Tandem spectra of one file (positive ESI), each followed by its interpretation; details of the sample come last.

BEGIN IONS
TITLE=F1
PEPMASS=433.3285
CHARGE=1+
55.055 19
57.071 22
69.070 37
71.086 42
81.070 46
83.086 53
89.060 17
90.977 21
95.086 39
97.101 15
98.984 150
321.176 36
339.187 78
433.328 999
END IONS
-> Ion formula C25H46NaO4+; adduct and structure open. Another ion of the same compound would help confirm this. tR 2258 s.
Assigned peaks: m/z 433.328 precursor | m/z 97.101 C7H13+ | m/z 95.086 C7H11+ | m/z 83.086 C6H11+ | m/z 81.070 C6H9+ | m/z 71.086 C5H11+ | m/z 69.070 C5H9+ | m/z 57.071 C4H9+ | m/z 55.055 C4H7+

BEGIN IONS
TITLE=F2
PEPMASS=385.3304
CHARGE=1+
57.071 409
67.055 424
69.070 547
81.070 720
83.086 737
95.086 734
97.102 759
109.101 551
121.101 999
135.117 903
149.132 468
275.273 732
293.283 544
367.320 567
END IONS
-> Ion C23H45O4+, likely [M+H]+ of C23H44O4; structure open. tR 2208 s.
Assigned peaks: m/z 275.273 C20H35+ | m/z 149.132 C11H17+ | m/z 135.117 C10H15+ | m/z 121.101 C9H13+ | m/z 109.101 C8H13+ | m/z 97.102 C7H13+ | m/z 95.086 C7H11+ | m/z 83.086 C6H11+ | m/z 81.070 C6H9+ | m/z 69.070 C5H9+ | m/z 67.055 C5H7+ | m/z 57.071 C4H9+

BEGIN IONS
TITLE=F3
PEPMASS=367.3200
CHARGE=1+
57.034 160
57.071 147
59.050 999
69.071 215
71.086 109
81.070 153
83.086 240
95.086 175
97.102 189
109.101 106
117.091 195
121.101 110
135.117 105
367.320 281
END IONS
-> Ion formula C23H43O3+; adduct and structure open. May be an in-source fragment. May be an in-source fragment of F2. tR 2207 s.
Assigned peaks: m/z 367.320 precursor | m/z 135.117 C10H15+ | m/z 121.101 C9H13+ | m/z 117.091 C6H13O2+ | m/z 109.101 C8H13+ | m/z 97.102 C7H13+ | m/z 95.086 C7H11+ | m/z 83.086 C6H11+ | m/z 81.070 C6H9+ | m/z 71.086 C5H11+ | m/z 69.071 C5H9+ | m/z 59.050 C3H7O+ | m/z 57.071 C4H9+ | m/z 57.034 C3H5O+

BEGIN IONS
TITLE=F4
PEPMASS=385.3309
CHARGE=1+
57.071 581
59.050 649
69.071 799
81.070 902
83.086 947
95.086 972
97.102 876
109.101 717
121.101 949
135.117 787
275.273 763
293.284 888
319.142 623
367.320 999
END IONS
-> Ion C23H45O4+, likely [M+H]+ of C23H44O4; structure open. tR 2100 s.
Assigned peaks: m/z 367.320 C23H43O3+ | m/z 275.273 C20H35+ | m/z 135.117 C10H15+ | m/z 121.101 C9H13+ | m/z 109.101 C8H13+ | m/z 97.102 C7H13+ | m/z 95.086 C7H11+ | m/z 83.086 C6H11+ | m/z 81.070 C6H9+ | m/z 69.071 C5H9+ | m/z 59.050 C3H7O+ | m/z 57.071 C4H9+

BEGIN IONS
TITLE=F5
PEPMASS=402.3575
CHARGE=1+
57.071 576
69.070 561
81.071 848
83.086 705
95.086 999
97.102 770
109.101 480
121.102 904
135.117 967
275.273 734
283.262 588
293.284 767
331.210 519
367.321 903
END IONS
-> Ion C23H48NO4+, likely [M+NH4]+ of C23H44O4; structure open. Likely class: Glycerolipids. tR 2138 s.
Assigned peaks: m/z 367.321 C23H43O3+ | m/z 293.284 C20H37O+ | m/z 135.117 C10H15+ | m/z 121.102 C9H13+ | m/z 109.101 C8H13+ | m/z 97.102 C7H13+ | m/z 95.086 C7H11+ | m/z 83.086 C6H11+ | m/z 81.071 C6H9+ | m/z 69.070 C5H9+ | m/z 57.071 C4H9+

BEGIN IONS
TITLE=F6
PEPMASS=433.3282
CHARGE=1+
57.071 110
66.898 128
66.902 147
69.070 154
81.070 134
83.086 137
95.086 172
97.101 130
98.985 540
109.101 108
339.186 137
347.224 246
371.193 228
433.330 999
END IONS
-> Ion formula C25H46NaO4+; adduct and structure open. Another ion of the same compound would help confirm this. tR 2199 s.
Assigned peaks: m/z 433.330 precursor | m/z 109.101 C8H13+ | m/z 97.101 C7H13+ | m/z 95.086 C7H11+ | m/z 83.086 C6H11+ | m/z 81.070 C6H9+ | m/z 69.070 C5H9+ | m/z 57.071 C4H9+

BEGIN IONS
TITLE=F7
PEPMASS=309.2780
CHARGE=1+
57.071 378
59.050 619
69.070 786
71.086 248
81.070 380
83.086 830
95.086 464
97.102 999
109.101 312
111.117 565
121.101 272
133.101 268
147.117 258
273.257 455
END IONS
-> Level 3: related to FA 18:2, with +C2H4 (+28.0313 Da). Likely C20H36O2, observed as [M+H]+. Likely change: C2H4 more (chain two carbons longer, or two methyls). The formula is firmer than the structure. tR 2206 s.
Assigned peaks: m/z 273.257 C20H33+ | m/z 147.117 C11H15+ | m/z 133.101 C10H13+ | m/z 121.101 C9H13+ | m/z 111.117 C8H15+ | m/z 109.101 C8H13+ | m/z 97.102 C7H13+ | m/z 95.086 C7H11+ | m/z 83.086 C6H11+ | m/z 81.070 C6H9+ | m/z 71.086 C5H11+ | m/z 69.070 C5H9+ | m/z 57.071 C4H9+

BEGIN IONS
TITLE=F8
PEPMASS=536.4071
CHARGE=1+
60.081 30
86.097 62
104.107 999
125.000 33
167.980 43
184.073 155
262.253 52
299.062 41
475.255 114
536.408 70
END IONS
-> Lipid LPC O-20:1 (C28H58NO6P, [M+H]+); chains and positions are not fixed. tR 2227 s.
Assigned peaks: m/z 536.408 precursor | m/z 262.253 C18H32N+ | m/z 184.073 C5H15NO4P+ | m/z 104.107 C5H14NO+ | m/z 86.097 C5H12N+

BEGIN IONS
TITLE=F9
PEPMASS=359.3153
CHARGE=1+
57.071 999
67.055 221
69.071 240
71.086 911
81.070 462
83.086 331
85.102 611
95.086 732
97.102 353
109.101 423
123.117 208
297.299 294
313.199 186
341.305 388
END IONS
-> C21H42O4, seen as [M+H]+: MG 18:0. tR 2098 s.
Assigned peaks: m/z 341.305 C21H41O3+ | m/z 123.117 C9H15+ | m/z 109.101 C8H13+ | m/z 97.102 C7H13+ | m/z 95.086 C7H11+ | m/z 85.102 C6H13+ | m/z 83.086 C6H11+ | m/z 81.070 C6H9+ | m/z 71.086 C5H11+ | m/z 69.071 C5H9+ | m/z 67.055 C5H7+ | m/z 57.071 C4H9+

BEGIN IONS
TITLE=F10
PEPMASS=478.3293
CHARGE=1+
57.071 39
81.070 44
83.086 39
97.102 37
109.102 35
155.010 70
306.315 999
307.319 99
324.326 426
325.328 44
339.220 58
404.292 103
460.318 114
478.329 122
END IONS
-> Lipid LPE O-19:2 (C24H48NO6P, [M+H]+); chains and positions are not fixed. tR 2142 s.
Assigned peaks: m/z 478.329 precursor | m/z 404.292 C21H43NO4P+ | m/z 324.326 C21H42NO+ | m/z 306.315 C21H40N+ | m/z 155.010 C3H8O5P+ | m/z 81.070 C6H9+

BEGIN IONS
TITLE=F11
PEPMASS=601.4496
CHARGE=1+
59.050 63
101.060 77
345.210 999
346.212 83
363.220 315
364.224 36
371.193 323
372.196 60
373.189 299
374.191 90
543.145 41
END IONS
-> No confident match or formula. tR 1972 s.

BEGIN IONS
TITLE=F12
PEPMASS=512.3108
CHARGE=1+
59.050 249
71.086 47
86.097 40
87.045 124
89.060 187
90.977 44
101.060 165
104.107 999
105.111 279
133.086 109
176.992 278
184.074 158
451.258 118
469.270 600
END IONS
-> Ion C25H48NNaO6P+, likely [M+Na]+ of C25H48NO6P; structure open. Likely class: Glycerophospholipids. tR 2128 s.
Assigned peaks: m/z 469.270 C23H43NaO6P+ | m/z 451.258 C23H41NaO5P+ | m/z 176.992 C3H7NaO5P+ | m/z 104.107 C5H14NO+ | m/z 101.060 C5H9O2+ | m/z 87.045 C4H7O2+ | m/z 71.086 C5H11+ | m/z 59.050 C3H7O+
Candidates for C25H48NO6P [M+Na]+, with the chance of each: CCCCCCCCC=CCCCCCCCCC#COCC(O)COP(=O)(O)OCCN (0.57) | something else (0.43)

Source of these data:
Species: Bathymodiolus puteoserpentis
MS platform: Q Exactive
Preparation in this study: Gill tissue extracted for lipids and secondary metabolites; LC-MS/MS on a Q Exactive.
Material: gill tissue
Dataset: Bathymodiolus comp
MassIVE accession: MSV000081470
